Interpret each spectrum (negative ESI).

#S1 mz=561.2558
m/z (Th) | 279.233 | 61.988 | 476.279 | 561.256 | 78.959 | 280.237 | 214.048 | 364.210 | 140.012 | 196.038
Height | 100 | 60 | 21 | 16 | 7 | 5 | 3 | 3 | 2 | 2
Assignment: Not annotated. Energy setting: 27.5.

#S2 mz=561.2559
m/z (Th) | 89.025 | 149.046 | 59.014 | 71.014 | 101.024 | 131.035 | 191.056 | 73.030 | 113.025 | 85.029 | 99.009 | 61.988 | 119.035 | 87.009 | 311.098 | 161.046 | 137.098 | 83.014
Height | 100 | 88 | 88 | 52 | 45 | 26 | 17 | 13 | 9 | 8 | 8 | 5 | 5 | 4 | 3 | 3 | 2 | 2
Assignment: Ion formula C26H41O13-; adduct and structure open. Energy setting: 27.5.
Assigned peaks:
- 191.056: C7H11O6-
- 149.046: C5H9O5-
- 131.035: C5H7O4-
- 119.035: C4H7O4-
- 113.025: C5H5O3-
- 101.024: C4H5O3-
- 99.009: C4H3O3-
- 89.025: C3H5O3-
- 85.029: C4H5O2-
- 73.030: C3H5O2-
- 71.014: C3H3O2-
- 59.014: C2H3O2-

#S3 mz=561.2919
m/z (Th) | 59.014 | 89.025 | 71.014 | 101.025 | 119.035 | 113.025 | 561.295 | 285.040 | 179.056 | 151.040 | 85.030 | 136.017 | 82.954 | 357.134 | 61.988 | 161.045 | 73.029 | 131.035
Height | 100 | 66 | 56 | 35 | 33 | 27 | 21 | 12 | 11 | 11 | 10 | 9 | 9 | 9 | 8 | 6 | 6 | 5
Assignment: Ion formula C27H45O12-; adduct and structure open. Energy setting: 27.5.
Assigned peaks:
- 561.295: C27H45O12- precursor
- 285.040: C15H9O6-
- 179.056: C6H11O6-
- 161.045: C6H9O5-
- 151.040: C8H7O3-
- 131.035: C5H7O4-
- 119.035: C4H7O4-
- 113.025: C5H5O3-
- 101.025: C4H5O3-
- 89.025: C3H5O3-
- 85.030: C4H5O2-
- 73.029: C3H5O2-
- 71.014: C3H3O2-
- 59.014: C2H3O2-

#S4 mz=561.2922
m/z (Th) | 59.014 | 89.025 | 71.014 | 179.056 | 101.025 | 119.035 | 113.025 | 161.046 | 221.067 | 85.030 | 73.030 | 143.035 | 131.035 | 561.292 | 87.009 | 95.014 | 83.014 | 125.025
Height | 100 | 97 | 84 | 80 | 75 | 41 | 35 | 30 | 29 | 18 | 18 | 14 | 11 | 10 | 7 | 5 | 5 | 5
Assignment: Likely formula C27H46O12 ([M-H]-, ion C27H45O12-). Energy setting: 27.5.
Assigned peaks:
- 561.292: C27H45O12- precursor
- 221.067: C8H13O7-
- 179.056: C6H11O6-
- 161.046: C6H9O5-
- 143.035: C6H7O4-
- 131.035: C5H7O4-
- 125.025: C6H5O3-
- 119.035: C4H7O4-
- 113.025: C5H5O3-
- 101.025: C4H5O3-
- 95.014: C5H3O2-
- 89.025: C3H5O3-
- 87.009: C3H3O3-
- 85.030: C4H5O2-
- 83.014: C4H3O2-
- 73.030: C3H5O2-
- 71.014: C3H3O2-
- 59.014: C2H3O2-

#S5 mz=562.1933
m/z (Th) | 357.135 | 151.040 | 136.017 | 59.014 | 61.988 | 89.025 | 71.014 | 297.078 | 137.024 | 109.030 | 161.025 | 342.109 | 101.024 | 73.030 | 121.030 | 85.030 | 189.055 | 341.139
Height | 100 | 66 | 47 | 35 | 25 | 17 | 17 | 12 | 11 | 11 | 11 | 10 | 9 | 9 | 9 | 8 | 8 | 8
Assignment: Tentative composition C27H32NO12-. Energy setting: 27.5.
Assigned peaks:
- 357.135: C20H21O6-
- 341.139: C20H21O5-
- 297.078: C17H13O5-
- 189.055: C11H9O3-
- 161.025: C9H5O3-
- 151.040: C8H7O3-
- 137.024: C7H5O3-
- 136.017: C7H4O3-•
- 121.030: C7H5O2-
- 109.030: C6H5O2-
- 101.024: C4H5O3-
- 89.025: C3H5O3-
- 85.030: C4H5O2-
- 73.030: C3H5O2-
- 71.014: C3H3O2-
- 59.014: C2H3O2-

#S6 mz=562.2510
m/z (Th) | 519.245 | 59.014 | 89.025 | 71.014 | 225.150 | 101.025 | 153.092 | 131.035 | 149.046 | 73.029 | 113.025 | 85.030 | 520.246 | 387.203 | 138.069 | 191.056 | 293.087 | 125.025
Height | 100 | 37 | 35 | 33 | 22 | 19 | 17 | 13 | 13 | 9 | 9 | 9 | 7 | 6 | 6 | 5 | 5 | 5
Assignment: The ion is best explained as C25H40NO13-. Energy setting: 27.5.
Assigned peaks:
- 519.245: C24H39O12- (loss of HNCO)
- 387.203: C19H31O8-
- 225.150: C13H21O3-
- 191.056: C7H11O6-
- 153.092: C9H13O2-
- 149.046: C5H9O5-
- 131.035: C5H7O4-
- 125.025: C6H5O3-
- 113.025: C5H5O3-
- 101.025: C4H5O3-
- 89.025: C3H5O3-
- 85.030: C4H5O2-
- 73.029: C3H5O2-
- 71.014: C3H3O2-
- 59.014: C2H3O2-

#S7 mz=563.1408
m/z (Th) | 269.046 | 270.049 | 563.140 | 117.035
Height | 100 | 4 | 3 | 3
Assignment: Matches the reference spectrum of Apiin. Formula C26H28O14, ion [M-H]-, structure O=c1cc(-c2ccc(O)cc2)oc2cc(OC3OC(CO)C(O)C(O)C3OC3OCC(O)(CO)C3O)cc(O)c12. Regioisomers cannot be ruled out by MS2. Energy setting: 27.5.
Assigned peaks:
- 563.140: C26H27O14- precursor
- 269.046: C15H9O5-
- 117.035: C8H5O-

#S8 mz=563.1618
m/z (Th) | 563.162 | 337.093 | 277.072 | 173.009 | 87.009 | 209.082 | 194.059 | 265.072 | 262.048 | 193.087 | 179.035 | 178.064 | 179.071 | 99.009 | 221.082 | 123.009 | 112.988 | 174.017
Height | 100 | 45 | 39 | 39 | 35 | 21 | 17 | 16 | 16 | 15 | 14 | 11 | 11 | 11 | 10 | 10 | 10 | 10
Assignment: Tentative composition C23H31O16-. Energy setting: 27.5.
Assigned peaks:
- 563.162: C23H31O16- precursor
- 337.093: C16H17O8-
- 277.072: C14H13O6-
- 265.072: C13H13O6-
- 262.048: C13H10O6-•
- 221.082: C12H13O4-
- 209.082: C11H13O4-
- 194.059: C10H10O4-•
- 193.087: C11H13O3-
- 179.071: C10H11O3-
- 179.035: C9H7O4-
- 178.064: C10H10O3-•
- 174.017: C6H6O6-•
- 173.009: C6H5O6-
- 112.988: C4HO4-
- 99.009: C4H3O3-
- 87.009: C3H3O3-

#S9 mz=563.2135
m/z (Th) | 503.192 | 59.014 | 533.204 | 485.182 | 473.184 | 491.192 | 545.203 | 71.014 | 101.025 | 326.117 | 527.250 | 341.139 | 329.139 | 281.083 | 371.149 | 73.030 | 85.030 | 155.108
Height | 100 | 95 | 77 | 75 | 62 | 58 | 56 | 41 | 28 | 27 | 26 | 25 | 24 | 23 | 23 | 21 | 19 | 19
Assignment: Ion formula C28H35O12-; adduct and structure open. Energy setting: 27.5.
Assigned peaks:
- 545.203: C28H33O11- (loss of H2O)
- 533.204: C27H33O11- (loss of CH2O)
- 503.192: C26H31O10- (loss of C2H4O2)
- 491.192: C25H31O10- (loss of C3H4O2)
- 485.182: C26H29O9- (loss of C2H6O3)
- 473.184: C25H29O9- (loss of C3H6O3)
- 371.149: C21H23O6-
- 341.139: C20H21O5-
- 329.139: C19H21O5-
- 326.117: C19H18O5-•
- 281.083: C17H13O4-
- 155.108: C9H15O2-
- 101.025: C4H5O3-
- 85.030: C4H5O2-
- 73.030: C3H5O2-
- 71.014: C3H3O2-
- 59.014: C2H3O2-

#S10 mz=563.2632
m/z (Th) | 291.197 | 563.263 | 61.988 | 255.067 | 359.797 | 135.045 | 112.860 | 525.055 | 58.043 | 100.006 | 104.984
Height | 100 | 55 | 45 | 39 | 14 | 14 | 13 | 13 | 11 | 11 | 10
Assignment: Unassigned. Energy setting: 27.5.

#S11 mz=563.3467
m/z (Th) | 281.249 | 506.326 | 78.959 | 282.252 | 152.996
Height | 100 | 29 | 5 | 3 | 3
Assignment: Likely formula C27H53N2O8P ([M-H]-, ion C27H52N2O8P-). Energy setting: 27.5.
Assigned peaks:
- 506.326: C25H49NO7P- (loss of C2H3NO)
- 281.249: C18H33O2-
- 78.959: O3P-
Candidates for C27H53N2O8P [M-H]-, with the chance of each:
- 13% CCCCCCCCC=CCCCCCCCC(=O)OCC(COP(=O)(O)OCCN(C)C)OC(=O)NC (in silico)
- 87% none of these

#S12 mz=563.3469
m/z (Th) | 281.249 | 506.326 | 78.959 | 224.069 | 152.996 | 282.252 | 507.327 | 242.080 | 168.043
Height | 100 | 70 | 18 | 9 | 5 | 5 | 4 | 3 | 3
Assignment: Likely formula C27H53N2O8P ([M-H]-, ion C27H52N2O8P-). Energy setting: 27.5.
Assigned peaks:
- 506.326: C25H49NO7P- (loss of C2H3NO)
- 281.249: C18H33O2-
- 224.069: C7H15NO5P-
- 152.996: C3H6O5P-
- 78.959: O3P-
Candidates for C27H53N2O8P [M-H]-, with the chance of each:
- 13% CCCCCCCCC=CCCCCCCCC(=O)OCC(COP(=O)(O)OCCN(C)C)OC(=O)NC (in silico)
- 87% none of these

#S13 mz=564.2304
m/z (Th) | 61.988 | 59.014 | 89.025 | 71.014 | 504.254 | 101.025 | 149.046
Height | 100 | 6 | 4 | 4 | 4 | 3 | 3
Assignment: Level 4: C24H38NO14-. Energy setting: 27.5.
Assigned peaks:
- 89.025: C3H5O3-
- 59.014: C2H3O2-

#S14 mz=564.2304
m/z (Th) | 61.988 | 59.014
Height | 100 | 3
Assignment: Level 4: C24H38NO14-. Energy setting: 27.5.

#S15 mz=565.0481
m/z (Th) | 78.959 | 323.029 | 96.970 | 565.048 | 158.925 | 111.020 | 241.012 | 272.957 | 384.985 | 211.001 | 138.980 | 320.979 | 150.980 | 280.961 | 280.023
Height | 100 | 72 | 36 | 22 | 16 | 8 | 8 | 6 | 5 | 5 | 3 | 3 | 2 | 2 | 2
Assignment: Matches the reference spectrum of Uridine diphosphate glucose. Formula C15H24N2O17P2, ion [M-H]-, structure O=P(O)(OC1OC(CO)C(O)C(O)C1O)OP(=O)(O)OCC1OC(n2ccc(=O)[nH]c2=O)C(O)C1O. No standard was run, so an isomer is possible. Energy setting: 27.5.
Assigned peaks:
- 565.048: C15H23N2O17P2- precursor
- 384.985: C9H11N2O11P2-
- 323.029: C9H12N2O9P-
- 320.979: C6H11O11P2-
- 280.023: C8H11NO8P-
- 241.012: C6H10O8P-
- 211.001: C5H8O7P-
- 150.980: C3H4O5P-
- 138.980: C2H4O5P-
- 111.020: C4H3N2O2-
- 96.970: H2O4P-
- 78.959: O3P-

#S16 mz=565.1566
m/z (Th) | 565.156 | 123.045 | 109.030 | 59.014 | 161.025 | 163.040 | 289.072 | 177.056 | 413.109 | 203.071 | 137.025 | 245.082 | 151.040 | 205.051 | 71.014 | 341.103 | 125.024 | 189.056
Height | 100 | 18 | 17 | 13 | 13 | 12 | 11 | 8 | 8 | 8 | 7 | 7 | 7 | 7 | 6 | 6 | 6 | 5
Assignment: Likely formula C26H30O14 ([M-H]-, ion C26H29O14-). Energy setting: 27.5.
Assigned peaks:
- 565.156: C26H29O14- precursor
- 413.109: C18H21O11-
- 341.103: C19H17O6-
- 289.072: C15H13O6-
- 245.082: C14H13O4-
- 205.051: C11H9O4-
- 203.071: C12H11O3-
- 189.056: C11H9O3-
- 177.056: C10H9O3-
- 163.040: C9H7O3-
- 161.025: C9H5O3-
- 151.040: C8H7O3-
- 137.025: C7H5O3-
- 125.024: C6H5O3-
- 123.045: C7H7O2-
- 109.030: C6H5O2-
- 71.014: C3H3O2-
- 59.014: C2H3O2-

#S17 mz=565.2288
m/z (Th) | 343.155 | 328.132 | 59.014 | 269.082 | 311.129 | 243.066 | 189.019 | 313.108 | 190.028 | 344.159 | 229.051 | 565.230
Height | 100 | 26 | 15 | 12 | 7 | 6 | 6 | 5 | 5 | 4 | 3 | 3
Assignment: Ion formula C28H37O12-; adduct and structure open. Energy setting: 27.5.
Assigned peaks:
- 565.230: C28H37O12- precursor
- 343.155: C20H23O5-
- 328.132: C19H20O5-•
- 313.108: C18H17O5-
- 311.129: C19H19O4-
- 269.082: C16H13O4-
- 243.066: C14H11O4-
- 59.014: C2H3O2-

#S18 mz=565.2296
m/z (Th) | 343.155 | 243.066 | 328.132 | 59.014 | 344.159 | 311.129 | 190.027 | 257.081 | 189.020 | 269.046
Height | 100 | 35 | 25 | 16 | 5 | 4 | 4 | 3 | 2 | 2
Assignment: Ion formula C28H37O12-; adduct and structure open. Energy setting: 27.5.
Assigned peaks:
- 343.155: C20H23O5-
- 328.132: C19H20O5-•
- 311.129: C19H19O4-
- 243.066: C14H11O4-
- 59.014: C2H3O2-

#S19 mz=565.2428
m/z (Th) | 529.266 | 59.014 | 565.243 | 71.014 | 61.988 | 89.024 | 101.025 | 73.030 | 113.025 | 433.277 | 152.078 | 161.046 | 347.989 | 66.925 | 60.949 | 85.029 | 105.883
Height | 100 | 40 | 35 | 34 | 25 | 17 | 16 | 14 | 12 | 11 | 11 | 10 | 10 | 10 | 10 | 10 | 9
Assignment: Ion formula C26H42ClO11-; adduct and structure open. Energy setting: 27.5.
Assigned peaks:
- 565.243: C26H42ClO11- precursor
- 529.266: C26H41O11- (loss of HCl)
- 161.046: C6H9O5-
- 113.025: C5H5O3-
- 101.025: C4H5O3-
- 89.024: C3H5O3-
- 85.029: C4H5O2-
- 73.030: C3H5O2-
- 71.014: C3H3O2-
- 59.014: C2H3O2-

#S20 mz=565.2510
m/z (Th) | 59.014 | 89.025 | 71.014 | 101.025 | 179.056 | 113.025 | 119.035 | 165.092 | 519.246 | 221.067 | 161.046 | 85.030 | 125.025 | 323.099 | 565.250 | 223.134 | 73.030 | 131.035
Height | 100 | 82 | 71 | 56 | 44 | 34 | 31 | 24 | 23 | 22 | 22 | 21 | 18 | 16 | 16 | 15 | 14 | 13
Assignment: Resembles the [M+HCOO]- spectrum of a known compound (CC12CCC(C(OC3OC(COC4OCC(O)(CO)C4O)C(O)C(O)C3O)C1)C(C)(C)O2, m/z 509.2240); the precursor differs by +C3H4O. That gives C24H40O12 ([M+HCOO]-). The link is tentative. Energy setting: 27.5.
Assigned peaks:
- 565.250: C25H41O14- precursor
- 519.246: C24H39O12- (loss of CH2O2)
- 179.056: C6H11O6-
- 161.046: C6H9O5-
- 131.035: C5H7O4-
- 125.025: C6H5O3-
- 119.035: C4H7O4-
- 113.025: C5H5O3-
- 101.025: C4H5O3-
- 89.025: C3H5O3-
- 85.030: C4H5O2-
- 73.030: C3H5O2-
- 71.014: C3H3O2-
- 59.014: C2H3O2-

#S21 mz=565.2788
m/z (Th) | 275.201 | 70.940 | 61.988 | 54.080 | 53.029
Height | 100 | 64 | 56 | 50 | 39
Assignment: Unassigned. Energy setting: 27.5.

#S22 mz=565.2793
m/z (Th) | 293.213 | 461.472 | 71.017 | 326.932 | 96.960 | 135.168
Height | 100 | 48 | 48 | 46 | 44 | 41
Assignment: No annotation. Energy setting: 27.5.

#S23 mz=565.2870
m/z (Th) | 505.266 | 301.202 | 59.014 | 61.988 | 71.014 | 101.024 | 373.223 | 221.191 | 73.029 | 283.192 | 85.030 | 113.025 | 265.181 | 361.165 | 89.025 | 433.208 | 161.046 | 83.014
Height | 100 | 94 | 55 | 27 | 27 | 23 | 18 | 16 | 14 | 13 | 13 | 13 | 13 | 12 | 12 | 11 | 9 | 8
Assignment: Ion formula C26H45O13-; adduct and structure open. Energy setting: 27.5.
Assigned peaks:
- 505.266: C24H41O11- (loss of C2H4O2)
- 433.208: C20H33O10-
- 373.223: C19H33O7-
- 301.202: C16H29O5-
- 283.192: C16H27O4-
- 265.181: C16H25O3-
- 221.191: C15H25O-
- 161.046: C6H9O5-
- 113.025: C5H5O3-
- 101.024: C4H5O3-
- 89.025: C3H5O3-
- 85.030: C4H5O2-
- 83.014: C4H3O2-
- 73.029: C3H5O2-
- 71.014: C3H3O2-
- 59.014: C2H3O2-

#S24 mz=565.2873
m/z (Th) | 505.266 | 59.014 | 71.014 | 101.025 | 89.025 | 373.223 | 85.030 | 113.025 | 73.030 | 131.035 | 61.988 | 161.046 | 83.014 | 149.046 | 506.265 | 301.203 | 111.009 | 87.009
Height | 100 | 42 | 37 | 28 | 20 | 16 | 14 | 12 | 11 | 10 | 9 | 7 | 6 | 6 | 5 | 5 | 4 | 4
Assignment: Ion formula C26H45O13-; adduct and structure open. Energy setting: 27.5.
Assigned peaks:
- 505.266: C24H41O11- (loss of C2H4O2)
- 373.223: C19H33O7-
- 301.203: C16H29O5-
- 161.046: C6H9O5-
- 149.046: C5H9O5-
- 131.035: C5H7O4-
- 113.025: C5H5O3-
- 111.009: C5H3O3-
- 101.025: C4H5O3-
- 89.025: C3H5O3-
- 85.030: C4H5O2-
- 83.014: C4H3O2-
- 73.030: C3H5O2-
- 71.014: C3H3O2-
- 59.014: C2H3O2-

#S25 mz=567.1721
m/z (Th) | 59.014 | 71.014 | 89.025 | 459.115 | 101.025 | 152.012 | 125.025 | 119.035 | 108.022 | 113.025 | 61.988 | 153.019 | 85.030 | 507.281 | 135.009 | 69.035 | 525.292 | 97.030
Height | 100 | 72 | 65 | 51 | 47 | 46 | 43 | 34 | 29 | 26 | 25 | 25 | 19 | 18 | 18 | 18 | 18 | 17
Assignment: Formula only (level 4): ion C26H31O14-; adduct uncertain. Energy setting: 27.5.
Assigned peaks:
- 459.115: C19H23O13-
- 153.019: C7H5O4-
- 152.012: C7H4O4-•
- 125.025: C6H5O3-
- 119.035: C4H7O4-
- 113.025: C5H5O3-
- 108.022: C6H4O2-•
- 101.025: C4H5O3-
- 97.030: C5H5O2-
- 89.025: C3H5O3-
- 85.030: C4H5O2-
- 71.014: C3H3O2-
- 69.035: C4H5O-
- 59.014: C2H3O2-

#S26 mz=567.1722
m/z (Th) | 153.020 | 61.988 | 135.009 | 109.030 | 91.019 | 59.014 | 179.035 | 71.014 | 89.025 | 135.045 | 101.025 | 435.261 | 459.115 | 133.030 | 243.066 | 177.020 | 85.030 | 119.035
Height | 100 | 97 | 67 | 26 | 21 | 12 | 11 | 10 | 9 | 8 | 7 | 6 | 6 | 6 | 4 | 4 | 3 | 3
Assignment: Ion formula C26H31O14-; adduct and structure open. Energy setting: 27.5.
Assigned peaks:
- 459.115: C19H23O13-
- 243.066: C14H11O4-
- 179.035: C9H7O4-
- 153.020: C7H5O4-
- 135.045: C8H7O2-
- 133.030: C8H5O2-
- 109.030: C6H5O2-
- 101.025: C4H5O3-
- 89.025: C3H5O3-
- 71.014: C3H3O2-
- 59.014: C2H3O2-

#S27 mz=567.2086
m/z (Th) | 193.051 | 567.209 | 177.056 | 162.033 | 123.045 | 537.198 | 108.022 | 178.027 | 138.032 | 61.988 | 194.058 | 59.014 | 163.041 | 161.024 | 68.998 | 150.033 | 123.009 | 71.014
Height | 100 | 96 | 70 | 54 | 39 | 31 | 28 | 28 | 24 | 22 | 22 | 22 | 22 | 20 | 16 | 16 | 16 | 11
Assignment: Ion formula C27H35O13-; adduct and structure open. Energy setting: 27.5.
Assigned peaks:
- 567.209: C27H35O13- precursor
- 537.198: C26H33O12- (loss of CH2O)
- 194.058: C10H10O4-•
- 193.051: C10H9O4-
- 178.027: C9H6O4-•
- 177.056: C10H9O3-
- 163.041: C9H7O3-
- 162.033: C9H6O3-•
- 161.024: C9H5O3-
- 150.033: C8H6O3-•
- 138.032: C7H6O3-•
- 123.045: C7H7O2-
- 108.022: C6H4O2-•
- 71.014: C3H3O2-
- 68.998: C3HO2-
- 59.014: C2H3O2-

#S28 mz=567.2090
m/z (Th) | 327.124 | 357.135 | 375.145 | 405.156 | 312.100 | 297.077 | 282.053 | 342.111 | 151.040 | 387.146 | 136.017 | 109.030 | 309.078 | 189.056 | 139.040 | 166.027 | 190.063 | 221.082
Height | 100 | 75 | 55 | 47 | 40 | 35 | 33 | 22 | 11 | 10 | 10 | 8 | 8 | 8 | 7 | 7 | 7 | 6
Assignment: Likely formula C27H36O13 ([M-H]-, ion C27H35O13-). Class: Lignan glycosides. Energy setting: 27.5.
Assigned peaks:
- 405.156: C21H25O8-
- 387.146: C21H23O7-
- 375.145: C20H23O7-
- 357.135: C20H21O6-
- 342.111: C19H18O6-•
- 327.124: C19H19O5-
- 312.100: C18H16O5-•
- 309.078: C18H13O5-
- 297.077: C17H13O5-
- 282.053: C16H10O5-•
- 221.082: C12H13O4-
- 189.056: C11H9O3-
- 151.040: C8H7O3-
- 139.040: C7H7O3-
- 136.017: C7H4O3-•
- 109.030: C6H5O2-

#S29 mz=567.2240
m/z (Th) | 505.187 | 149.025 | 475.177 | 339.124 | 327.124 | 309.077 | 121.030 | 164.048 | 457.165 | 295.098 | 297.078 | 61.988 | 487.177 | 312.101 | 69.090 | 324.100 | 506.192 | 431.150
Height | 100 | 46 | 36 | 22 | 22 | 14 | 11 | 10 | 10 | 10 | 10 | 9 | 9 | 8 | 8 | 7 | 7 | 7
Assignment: Likely formula C31H36O10 ([M-H]-, ion C31H35O10-). Energy setting: 27.5.
Assigned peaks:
- 505.187: C29H29O8- (loss of C2H6O2)
- 487.177: C29H27O7- (loss of C2H8O3)
- 475.177: C28H27O7- (loss of C3H8O3)
- 457.165: C28H25O6-
- 431.150: C26H23O6-
- 339.124: C20H19O5-
- 327.124: C19H19O5-
- 309.077: C18H13O5-
- 297.078: C17H13O5-
- 295.098: C18H15O4-
- 164.048: C9H8O3-•
- 149.025: C8H5O3-
- 121.030: C7H5O2-

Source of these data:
Study organism: Clematis chinensis
Mass spectrometer: Q Exactive
Dataset: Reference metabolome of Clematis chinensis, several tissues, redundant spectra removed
